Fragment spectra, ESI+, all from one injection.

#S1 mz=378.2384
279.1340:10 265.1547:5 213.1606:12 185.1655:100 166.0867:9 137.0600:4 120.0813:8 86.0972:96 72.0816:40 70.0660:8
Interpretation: Fragment formulas: 185.1655 C10H21N2O+, 86.0972 C5H12N+, 72.0816 C4H10N+. C20H32N3O4+; most likely C20H31N3O4 as [M+H]+. No structure assigned. Estimated probability 0.97. RT = 508 s.
Chance of each structure for C20H31N3O4 [M+H]+: Ile-Val-Phe, CCC(C)C(N)C(=O)NC(C(=O)NC(Cc1ccccc1)C(=O)O)C(C)C (0.44); Leu-Val-Phe, CC(C)CC(N)C(=O)NC(C(=O)NC(Cc1ccccc1)C(=O)O)C(C)C (0.04); Val-Ile-Phe, CCC(C)C(NC(=O)C(N)C(C)C)C(=O)NC(Cc1ccccc1)C(=O)O (0.03); none of these (0.49)

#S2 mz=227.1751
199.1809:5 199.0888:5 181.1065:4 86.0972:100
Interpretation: Assigned ions: 199.1809 C11H23N2O+, 86.0972 C5H12N+. The ion is C12H23N2O2+. Estimated probability 0.99. RT = 508 s

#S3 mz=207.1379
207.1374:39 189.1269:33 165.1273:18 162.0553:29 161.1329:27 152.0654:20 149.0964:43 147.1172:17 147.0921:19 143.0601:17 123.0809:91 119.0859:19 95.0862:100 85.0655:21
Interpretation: Fragment formulas: 161.1329 C12H17+, 149.0964 C10H13O+, 123.0809 C8H11O+, 119.0859 C9H11+, 95.0862 C7H11+, 85.0655 C5H9O+. The ion is C13H19O2+. Estimated probability 0.99. RT = 509 s

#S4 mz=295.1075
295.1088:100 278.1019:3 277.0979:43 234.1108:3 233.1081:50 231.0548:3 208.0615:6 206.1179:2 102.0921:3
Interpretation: Fragments: 277.0979 C17H13N2O2+, 233.1081 C16H13N2+. Level 4: C17H14N2O3 | [M+H]+. RT = 509 s

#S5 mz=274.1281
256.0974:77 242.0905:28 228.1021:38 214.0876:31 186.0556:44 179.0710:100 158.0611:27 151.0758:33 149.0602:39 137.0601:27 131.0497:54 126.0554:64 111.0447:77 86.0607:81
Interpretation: Assigned ions: 179.0710 C10H11O3+, 126.0554 C6H8NO2+, 111.0447 C6H7O2+, 86.0607 C4H8NO+. The ion is C12H20NO6+. Estimated probability 0.97. RT = 509 s

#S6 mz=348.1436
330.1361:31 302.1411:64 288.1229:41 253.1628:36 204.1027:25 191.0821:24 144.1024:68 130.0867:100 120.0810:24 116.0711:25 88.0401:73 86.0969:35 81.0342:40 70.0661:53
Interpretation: Fragments: 302.1411 C17H20NO4+, 144.1024 C7H14NO2+, 130.0867 C6H12NO2+, 88.0401 C3H6NO2+, 81.0342 C5H5O+, 70.0661 C4H8N+. C18H22NO6+; most likely C18H21NO6 as [M+H]+. No structure assigned. Estimated probability 0.83. RT = 509 s

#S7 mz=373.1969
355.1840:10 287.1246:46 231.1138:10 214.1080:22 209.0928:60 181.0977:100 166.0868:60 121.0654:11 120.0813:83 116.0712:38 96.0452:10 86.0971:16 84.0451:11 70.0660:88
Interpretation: Fragment formulas: 181.0977 C9H13N2O2+, 166.0868 C9H12NO2+, 120.0813 C8H10N+, 70.0660 C4H8N+. Tentative composition C17H29N2O7+. Estimated probability 0.72. RT = 510 s

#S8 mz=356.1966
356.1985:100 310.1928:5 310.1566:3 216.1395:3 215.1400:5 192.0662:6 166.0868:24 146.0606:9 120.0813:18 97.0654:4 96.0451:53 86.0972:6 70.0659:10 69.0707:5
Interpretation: Assigned ions: 166.0868 C9H12NO2+, 120.0813 C8H10N+, 96.0451 C5H6NO+. C20H26N3O3+; most likely C20H25N3O3 as [M+H]+. No structure assigned. Estimated probability 0.85. RT = 510 s

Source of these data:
Source given for the study: cereal vinegar sediment (food)
MS platform: Q Exactive HF-X
This injection: method: positive mode, HSS T3, Q Exactive HF-X; extract: 80% methanol; material: cereal vinegar sediment
Data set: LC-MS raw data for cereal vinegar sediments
